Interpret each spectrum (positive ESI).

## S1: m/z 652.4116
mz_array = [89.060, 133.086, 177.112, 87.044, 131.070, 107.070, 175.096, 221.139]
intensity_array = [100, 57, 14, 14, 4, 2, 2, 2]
label = ["C4H9O2+", "C6H13O3+", "C8H17O4+", "C4H7O2+", "C6H11O3+", "", "C8H15O4+", "C10H21O5+"]
Annotation: [M+NH4]+ of C28H58O15. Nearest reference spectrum HO-PEG14-OH, C(COCCOCCOCCOCCO)OCCOCCOCCOCCOCCOCCOCCOCCOCCO; the fit is partial, so an isomer is as likely. It comes off at 171 s.

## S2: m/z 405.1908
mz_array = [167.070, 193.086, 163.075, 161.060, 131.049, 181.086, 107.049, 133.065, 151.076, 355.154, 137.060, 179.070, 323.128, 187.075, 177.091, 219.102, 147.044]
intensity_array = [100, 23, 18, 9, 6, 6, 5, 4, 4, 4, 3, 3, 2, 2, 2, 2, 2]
label = ["C9H11O3+", "C11H13O3+", "C10H11O2+", "C10H9O2+", "C9H7O+", "C10H13O3+", "C7H7O+", "C9H9O+", "", "", "", "", "", "", "", "", ""]
Annotation: Composition C22H29O7+; not identified further. It comes off at 172 s.

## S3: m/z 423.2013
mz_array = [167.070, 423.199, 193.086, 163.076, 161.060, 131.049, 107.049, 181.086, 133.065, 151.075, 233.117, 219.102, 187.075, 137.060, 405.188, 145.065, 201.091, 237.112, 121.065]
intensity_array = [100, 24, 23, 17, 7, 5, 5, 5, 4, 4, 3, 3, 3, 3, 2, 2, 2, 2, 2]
label = ["C9H11O3+", "C22H31O8+ (precursor)", "C11H13O3+", "C10H11O2+", "C10H9O2+", "C9H7O+", "C7H7O+", "C10H13O3+", "C9H9O+", "", "", "", "", "", "", "", "", "", ""]
Annotation: Composition C22H31O8+; not identified further. Class: Dibenzylbutane lignans. It comes off at 172 s.

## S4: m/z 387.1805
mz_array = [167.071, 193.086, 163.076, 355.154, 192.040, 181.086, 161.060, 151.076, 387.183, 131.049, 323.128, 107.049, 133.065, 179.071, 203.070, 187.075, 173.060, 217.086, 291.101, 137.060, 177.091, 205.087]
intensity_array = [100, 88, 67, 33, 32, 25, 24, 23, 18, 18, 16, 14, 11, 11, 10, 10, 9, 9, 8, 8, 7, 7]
label = ["C9H11O3+", "C11H13O3+", "C10H11O2+", "C21H23O5+ (loss of CH4O)", "", "C10H13O3+", "C10H9O2+", "C9H11O2+", "C22H27O6+ (precursor)", "C9H7O+", "C20H19O4+ (loss of C2H8O2)", "C7H7O+", "C9H9O+", "C10H11O3+", "C12H11O3+", "C12H11O2+", "C11H9O2+", "C13H13O3+", "C19H15O3+ (loss of C3H12O3)", "C8H9O2+", "C11H13O2+", "C12H13O3+"]
Annotation: Composition C22H27O6+; not identified further. It comes off at 173 s.

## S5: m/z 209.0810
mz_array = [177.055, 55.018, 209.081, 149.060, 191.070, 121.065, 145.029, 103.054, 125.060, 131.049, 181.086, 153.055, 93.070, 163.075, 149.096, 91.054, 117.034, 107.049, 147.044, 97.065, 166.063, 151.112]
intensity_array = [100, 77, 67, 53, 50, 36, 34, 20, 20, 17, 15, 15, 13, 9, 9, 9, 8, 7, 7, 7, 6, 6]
label = ["C10H9O3+ (loss of CH4O)", "C3H3O+", "C11H13O4+ (precursor)", "C9H9O2+ (loss of C2H4O2)", "C11H11O3+ (loss of H2O)", "C8H9O+ (loss of C3H4O3)", "C9H5O2+ (loss of C2H8O2)", "C8H7+", "", "C9H7O+ (loss of C2H6O3)", "", "C8H9O3+ (loss of C3H4O)", "C7H9+", "", "", "C7H7+", "C8H5O+ (loss of C3H8O3)", "C7H7O+", "C9H7O2+ (loss of C2H6O2)", "", "", ""]
Annotation: Tentative: Sinapaldehyde (C11H12O4, [M+H]+), COc1cc(C=CC=O)cc(OC)c1O, or a close isomer. It comes off at 174 s.

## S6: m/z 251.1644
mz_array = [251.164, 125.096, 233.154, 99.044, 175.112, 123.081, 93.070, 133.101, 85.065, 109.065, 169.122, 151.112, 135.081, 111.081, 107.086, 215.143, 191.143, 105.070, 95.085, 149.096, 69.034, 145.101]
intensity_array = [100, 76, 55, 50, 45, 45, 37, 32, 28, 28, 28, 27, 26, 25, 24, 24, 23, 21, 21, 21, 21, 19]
label = ["C15H23O3+ (precursor)", "C8H13O+", "C15H21O2+ (loss of H2O)", "C5H7O2+", "C12H15O+ (loss of C3H8O2)", "C8H11O+", "C7H9+", "C10H13+", "C5H9O+", "C7H9O+", "C10H17O2+ (loss of C5H6O)", "C10H15O+", "C9H11O+", "C7H11O+", "C8H11+", "C15H19O+ (loss of 2 H2O)", "C13H19O+ (loss of C2H4O2)", "C8H9+", "C7H11+", "C10H13O+", "C4H5O+", "C11H13+"]
Annotation: Composition C15H23O3+; not identified further. It comes off at 175 s.

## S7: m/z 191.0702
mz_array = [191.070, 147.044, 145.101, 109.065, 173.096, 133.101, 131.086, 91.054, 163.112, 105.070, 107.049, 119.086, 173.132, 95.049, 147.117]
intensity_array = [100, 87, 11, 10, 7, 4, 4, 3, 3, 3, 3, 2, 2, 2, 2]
label = ["C11H11O3+ (precursor)", "C9H7O2+ (loss of C2H4O)", "", "C7H9O+ (loss of C4H2O2)", "", "", "", "", "", "", "", "", "", "", ""]
Annotation: Composition C11H11O3+; not identified further. It comes off at 180 s.

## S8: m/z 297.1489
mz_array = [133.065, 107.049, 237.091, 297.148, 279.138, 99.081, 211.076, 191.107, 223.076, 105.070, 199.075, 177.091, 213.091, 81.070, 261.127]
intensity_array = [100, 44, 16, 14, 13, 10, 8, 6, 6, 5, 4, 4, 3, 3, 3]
label = ["C9H9O+", "C7H7O+", "C16H13O2+ (loss of C3H8O)", "C19H21O3+ (precursor)", "C19H19O2+ (loss of H2O)", "C6H11O+", "C14H11O2+ (loss of C5H10O)", "C12H15O2+", "C15H11O2+ (loss of C4H10O)", "C8H9+", "C13H11O2+ (loss of C6H10O)", "C11H13O2+", "", "", ""]
Annotation: Composition C19H21O3+; not identified further. It comes off at 182 s.

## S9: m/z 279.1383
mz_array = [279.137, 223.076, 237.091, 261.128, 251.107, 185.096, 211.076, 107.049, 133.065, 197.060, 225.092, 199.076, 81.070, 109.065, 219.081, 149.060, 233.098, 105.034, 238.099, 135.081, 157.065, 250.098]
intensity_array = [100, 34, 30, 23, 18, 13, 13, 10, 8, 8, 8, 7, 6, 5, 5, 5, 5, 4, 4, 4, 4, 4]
label = ["C19H19O2+ (precursor)", "C15H11O2+ (loss of C4H8)", "C16H13O2+ (loss of C3H6)", "C19H17O+ (loss of H2O)", "C17H15O2+ (loss of C2H4)", "C13H13O+ (loss of C6H6O)", "C14H11O2+ (loss of C5H8)", "C7H7O+", "C9H9O+", "C13H9O2+ (loss of C6H10)", "C15H13O2+ (loss of C4H6)", "C13H11O2+ (loss of C6H8)", "C6H9+", "C7H9O+", "C16H11O+ (loss of C3H8O)", "C9H9O2+", "", "C7H5O+", "C16H14O2+•", "C9H11O+", "C11H9O+", "C17H14O2+•"]
Annotation: Composition C19H19O2+; not identified further. It comes off at 183 s.

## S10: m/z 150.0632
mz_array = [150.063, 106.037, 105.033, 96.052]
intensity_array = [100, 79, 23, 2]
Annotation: Not annotated. It comes off at 183 s.

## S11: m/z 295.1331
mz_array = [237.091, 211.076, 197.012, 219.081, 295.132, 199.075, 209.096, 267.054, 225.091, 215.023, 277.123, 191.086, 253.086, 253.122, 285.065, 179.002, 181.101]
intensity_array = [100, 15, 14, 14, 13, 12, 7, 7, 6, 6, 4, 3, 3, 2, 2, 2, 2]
label = ["C16H13O2+ (loss of C3H6O)", "C14H11O2+ (loss of C5H8O)", "", "C16H11O+ (loss of C3H8O2)", "C19H19O3+ (precursor)", "C13H11O2+ (loss of C6H8O)", "C15H13O+ (loss of C4H6O2)", "", "C15H13O2+ (loss of C4H6O)", "", "C19H17O2+ (loss of H2O)", "", "", "", "", "", ""]
Annotation: Composition C19H19O3+; not identified further. It comes off at 184 s.

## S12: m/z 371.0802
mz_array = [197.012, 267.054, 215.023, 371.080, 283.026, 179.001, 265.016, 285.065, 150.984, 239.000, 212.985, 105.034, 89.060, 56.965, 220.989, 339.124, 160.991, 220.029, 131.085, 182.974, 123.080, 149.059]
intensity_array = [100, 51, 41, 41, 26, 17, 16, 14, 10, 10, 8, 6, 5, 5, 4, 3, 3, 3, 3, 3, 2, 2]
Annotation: Not annotated. It comes off at 185 s.

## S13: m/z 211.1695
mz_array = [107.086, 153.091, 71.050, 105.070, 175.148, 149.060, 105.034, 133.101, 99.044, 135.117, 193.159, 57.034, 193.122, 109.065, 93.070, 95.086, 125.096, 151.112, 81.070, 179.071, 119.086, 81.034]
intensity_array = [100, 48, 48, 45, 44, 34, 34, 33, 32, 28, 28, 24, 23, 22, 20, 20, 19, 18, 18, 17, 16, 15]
label = ["C8H11+", "C9H13O2+ (loss of C4H10)", "C4H7O+", "C8H9+", "C13H19+ (loss of 2 H2O)", "", "", "C10H13+ (loss of C3H10O2)", "C5H7O2+", "C10H15+ (loss of C3H8O2)", "C13H21O+ (loss of H2O)", "C3H5O+", "", "C7H9O+", "C7H9+", "C7H11+", "C8H13O+ (loss of C5H10O)", "C10H15O+ (loss of C3H8O)", "C6H9+", "", "", "C5H5O+"]
Annotation: Ion C13H23O2+, likely [M+H]+ of C13H22O2; structure open. It comes off at 189 s.
Candidates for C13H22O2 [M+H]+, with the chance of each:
- 0.09 CC(=O)CCC=C(C)CCC(=O)C(C)C (in silico)
- 0.07 C=C1CCC(O)C(C)(C)C1CCC(C)=O
- 0.04 4-(4-hydroxy-2,6,6-trimethylcyclohexen-1-yl)butan-2-one, CC(=O)CCC1=C(C)CC(O)CC1(C)C
- 0.80 none of these

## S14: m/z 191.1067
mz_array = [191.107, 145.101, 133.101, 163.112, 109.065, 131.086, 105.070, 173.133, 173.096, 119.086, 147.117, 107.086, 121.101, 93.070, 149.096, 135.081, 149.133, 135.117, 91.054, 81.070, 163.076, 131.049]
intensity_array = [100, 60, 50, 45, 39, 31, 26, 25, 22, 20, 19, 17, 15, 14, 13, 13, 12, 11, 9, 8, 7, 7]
label = ["C12H15O2+ (precursor)", "C11H13+ (loss of CH2O2)", "C10H13+ (loss of C2H2O2)", "C11H15O+ (loss of CO)", "C7H9O+ (loss of C5H6O)", "C10H11+ (loss of C2H4O2)", "C8H9+ (loss of C4H6O2)", "", "C12H13O+ (loss of H2O)", "C9H11+ (loss of C3H4O2)", "C11H15+ (loss of CO2)", "C8H11+ (loss of C4H4O2)", "C9H13+ (loss of C3H2O2)", "C7H9+ (loss of C5H6O2)", "C10H13O+ (loss of C2H2O)", "C9H11O+ (loss of C3H4O)", "", "C10H15+ (loss of C2O2)", "C7H7+", "C6H9+", "C10H11O2+ (loss of C2H4)", "C9H7O+ (loss of C3H8O)"]
Annotation: Composition C12H15O2+; not identified further. It comes off at 189 s.

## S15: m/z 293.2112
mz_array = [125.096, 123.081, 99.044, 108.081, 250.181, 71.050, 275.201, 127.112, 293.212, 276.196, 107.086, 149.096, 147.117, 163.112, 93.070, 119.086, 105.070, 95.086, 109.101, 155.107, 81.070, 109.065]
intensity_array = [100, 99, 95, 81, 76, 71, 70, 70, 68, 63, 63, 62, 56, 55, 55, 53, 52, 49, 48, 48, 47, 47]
label = ["C8H13O+", "C8H11O+", "C5H7O2+", "", "", "C4H7O+", "C18H27O2+ (loss of H2O)", "C8H15O+", "C18H29O3+ (precursor)", "", "C8H11+", "C10H13O+", "C11H15+", "C11H15O+", "C7H9+", "C9H11+", "C8H9+", "C7H11+", "C8H13+", "C9H15O2+", "C6H9+", "C7H9O+"]
Annotation: Composition C18H29O3+; not identified further. It comes off at 191 s.

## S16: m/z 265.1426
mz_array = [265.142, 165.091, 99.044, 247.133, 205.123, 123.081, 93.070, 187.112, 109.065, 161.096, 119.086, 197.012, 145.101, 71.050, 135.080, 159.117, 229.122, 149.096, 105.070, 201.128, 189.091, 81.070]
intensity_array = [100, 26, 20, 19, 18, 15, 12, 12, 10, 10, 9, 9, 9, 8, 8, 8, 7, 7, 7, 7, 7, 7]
label = ["C15H21O4+ (precursor)", "C10H13O2+", "C5H7O2+", "C15H19O3+ (loss of H2O)", "C13H17O2+ (loss of C2H4O2)", "C8H11O+", "C7H9+", "C13H15O+ (loss of C2H6O3)", "C7H9O+", "C11H13O+", "C9H11+", "", "C11H13+", "C4H7O+", "C9H11O+", "C12H15+", "C15H17O2+ (loss of 2 H2O)", "C10H13O+", "C8H9+", "C14H17O+ (loss of CH2O2 + H2O)", "C12H13O2+ (loss of C3H8O2)", "C6H9+"]
Annotation: Composition C15H21O4+; not identified further. It comes off at 194 s.

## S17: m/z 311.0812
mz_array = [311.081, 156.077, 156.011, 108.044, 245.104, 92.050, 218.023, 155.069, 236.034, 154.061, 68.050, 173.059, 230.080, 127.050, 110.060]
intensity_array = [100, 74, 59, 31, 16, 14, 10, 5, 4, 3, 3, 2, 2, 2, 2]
label = ["C12H15N4O4S+ (precursor)", "C6H10N3O2+", "C6H6NO2S+", "C6H6NO+", "C12H13N4O2+ (loss of H2O2S)", "C6H6N+", "C6H8N3O4S+ (loss of C6H7N)", "", "", "C6H8N3O2+", "", "", "", "C5H7N2O2+", "C6H8NO+"]
Annotation: Sulfadimethoxine, C12H14N4O4S, [M+H]+, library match (level 2). SMILES COc1cc(NS(=O)(=O)c2ccc(N)cc2)nc(OC)n1 The spectrum does not separate it from Sulfadoxine (COc1ncnc(NS(=O)(=O)c2ccc(N)cc2)c1OC). It comes off at 194 s.

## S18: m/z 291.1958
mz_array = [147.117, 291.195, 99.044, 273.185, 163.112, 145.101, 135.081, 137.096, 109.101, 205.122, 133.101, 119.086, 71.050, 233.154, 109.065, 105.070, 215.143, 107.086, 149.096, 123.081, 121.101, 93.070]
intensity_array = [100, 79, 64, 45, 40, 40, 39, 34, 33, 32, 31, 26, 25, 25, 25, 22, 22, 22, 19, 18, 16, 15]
label = ["C11H15+", "C18H27O3+ (precursor)", "C5H7O2+", "C18H25O2+ (loss of H2O)", "C11H15O+", "C11H13+", "C9H11O+", "C9H13O+", "C8H13+", "C13H17O2+ (loss of C5H10O)", "C10H13+", "C9H11+", "C4H7O+", "C15H21O2+ (loss of C3H6O)", "C7H9O+", "C8H9+", "C15H19O+ (loss of C3H8O2)", "C8H11+", "C10H13O+", "C8H11O+", "C9H13+", "C7H9+"]
Annotation: Composition C18H27O3+; not identified further. It comes off at 201 s.

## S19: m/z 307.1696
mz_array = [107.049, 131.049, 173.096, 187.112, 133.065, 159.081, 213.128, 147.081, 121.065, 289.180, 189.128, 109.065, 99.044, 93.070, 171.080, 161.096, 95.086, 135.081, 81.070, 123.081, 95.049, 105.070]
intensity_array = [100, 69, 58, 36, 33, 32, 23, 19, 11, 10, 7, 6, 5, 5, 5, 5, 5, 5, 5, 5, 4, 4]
label = ["C7H7O+", "C9H7O+", "C12H13O+", "C13H15O+", "C9H9O+", "C11H11O+", "C15H17O+ (loss of C6H6O)", "C10H11O+", "C8H9O+", "", "C13H17O+", "C7H9O+", "C5H7O2+", "C7H9+", "C12H11O+", "C11H13O+", "C7H11+", "C9H11O+", "C6H9+", "C8H11O+", "C6H7O+", "C8H9+"]
Annotation: Composition C21H23O2+; not identified further. It comes off at 203 s.

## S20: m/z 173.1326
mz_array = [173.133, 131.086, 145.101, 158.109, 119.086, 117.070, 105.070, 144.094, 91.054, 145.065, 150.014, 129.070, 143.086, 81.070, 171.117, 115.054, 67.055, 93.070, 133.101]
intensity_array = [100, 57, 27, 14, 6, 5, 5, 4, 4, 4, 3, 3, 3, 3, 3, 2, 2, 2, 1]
label = ["C13H17+ (precursor)", "C10H11+ (loss of C3H6)", "C11H13+ (loss of C2H4)", "C12H14+•", "C9H11+ (loss of C4H6)", "C9H9+ (loss of C4H8)", "C8H9+ (loss of C5H8)", "", "C7H7+ (loss of C6H10)", "", "", "C10H9+ (loss of C3H8)", "C11H11+ (loss of C2H6)", "C6H9+ (loss of C7H8)", "", "", "", "", ""]
Annotation: Composition C13H17+; not identified further. May be an in-source fragment. It comes off at 205 s.

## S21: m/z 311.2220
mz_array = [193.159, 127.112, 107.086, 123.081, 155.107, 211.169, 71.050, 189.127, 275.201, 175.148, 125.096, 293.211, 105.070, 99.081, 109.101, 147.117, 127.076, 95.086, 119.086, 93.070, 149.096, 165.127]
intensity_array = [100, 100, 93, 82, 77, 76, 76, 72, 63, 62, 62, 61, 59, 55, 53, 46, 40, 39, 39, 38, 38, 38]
label = ["C13H21O+", "C8H15O+", "C8H11+", "C8H11O+", "C9H15O2+", "C13H23O2+", "C4H7O+", "", "C18H27O2+ (loss of 2 H2O)", "C13H19+", "C8H13O+", "C18H29O3+ (loss of H2O)", "C8H9+", "C6H11O+", "C8H13+", "C11H15+", "C7H11O2+", "C7H11+", "C9H11+", "C7H9+", "C10H13O+", "C11H17O+"]
Annotation: Composition C18H31O4+; not identified further. It comes off at 207 s.

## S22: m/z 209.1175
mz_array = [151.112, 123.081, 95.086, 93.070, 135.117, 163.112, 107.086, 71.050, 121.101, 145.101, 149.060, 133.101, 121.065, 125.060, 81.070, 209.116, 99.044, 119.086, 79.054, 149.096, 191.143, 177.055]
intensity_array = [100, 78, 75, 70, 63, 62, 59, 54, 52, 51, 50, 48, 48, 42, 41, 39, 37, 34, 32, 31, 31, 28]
label = ["C10H15O+ (loss of C2H2O2)", "C8H11O+ (loss of C4H6O2)", "C7H11+", "C7H9+", "C10H15+ (loss of C2H2O3)", "C11H15O+ (loss of CH2O2)", "C8H11+", "C4H7O+", "C9H13+ (loss of C3H4O3)", "C11H13+ (loss of CH2O2 + H2O)", "C9H9O2+ (loss of C3H8O)", "C10H13+ (loss of C2H4O3)", "C8H9O+ (loss of C4H8O2)", "C7H9O2+ (loss of C5H8O)", "C6H9+", "C12H17O3+ (precursor)", "C5H7O2+", "C9H11+ (loss of C3H6O3)", "C6H7+", "C10H13O+ (loss of C2H4O2)", "", ""]
Annotation: Composition C12H17O3+; not identified further. It comes off at 207 s.

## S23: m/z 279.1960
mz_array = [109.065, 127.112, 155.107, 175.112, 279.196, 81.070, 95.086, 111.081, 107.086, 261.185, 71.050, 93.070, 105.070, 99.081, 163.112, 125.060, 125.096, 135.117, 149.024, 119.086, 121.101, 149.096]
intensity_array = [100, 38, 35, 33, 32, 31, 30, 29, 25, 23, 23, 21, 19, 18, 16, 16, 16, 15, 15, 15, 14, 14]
label = ["C7H9O+", "C8H15O+", "C9H15O2+", "C12H15O+", "C17H27O3+ (precursor)", "C6H9+", "C7H11+", "C7H11O+", "C8H11+", "C17H25O2+ (loss of H2O)", "C4H7O+", "C7H9+", "C8H9+", "C6H11O+", "C11H15O+", "C7H9O2+", "C8H13O+", "C10H15+", "", "C9H11+", "C9H13+", "C10H13O+"]
Annotation: Composition C17H27O3+; not identified further. It comes off at 208 s.

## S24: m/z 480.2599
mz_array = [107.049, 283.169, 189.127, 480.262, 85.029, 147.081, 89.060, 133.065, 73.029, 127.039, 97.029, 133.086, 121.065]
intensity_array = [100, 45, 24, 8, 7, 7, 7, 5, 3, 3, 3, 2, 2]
label = ["C7H7O+", "C19H23O2+", "C13H17O+", "C25H38NO8+ (precursor)", "C4H5O2+", "C10H11O+", "", "C9H9O+", "", "", "", "", ""]
Annotation: [M+NH4]+ of 2-[1,7-bis(4-hydroxyphenyl)heptan-3-yloxy]-6-(hydroxymethyl)oxane-3,4,5-triol (C25H34O8); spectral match. OCC1OC(OC(CCCCc2ccc(O)cc2)CCc2ccc(O)cc2)C(O)C(O)C1O Stereochemistry is not determined. It comes off at 208 s.

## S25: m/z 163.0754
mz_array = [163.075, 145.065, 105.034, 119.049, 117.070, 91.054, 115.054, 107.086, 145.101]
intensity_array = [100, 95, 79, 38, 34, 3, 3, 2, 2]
label = ["C10H11O2+ (precursor)", "C10H9O+ (loss of H2O)", "C7H5O+ (loss of C3H6O)", "C8H7O+ (loss of C2H4O)", "C9H9+ (loss of CH2O2)", "", "", "", ""]
Annotation: Composition C10H11O2+; not identified further. It comes off at 209 s.

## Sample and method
Organism: Homo sapiens
Acquired on: Q Exactive
Extract: methanol-water (4:1)
Method: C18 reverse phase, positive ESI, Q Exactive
Clinical group: Staphylococcus aureus device infection
Material: saliva swab
Treatment: bacteriophage therapy with antibiotics
Time: day 35
Title: Bacteriophage
Accession: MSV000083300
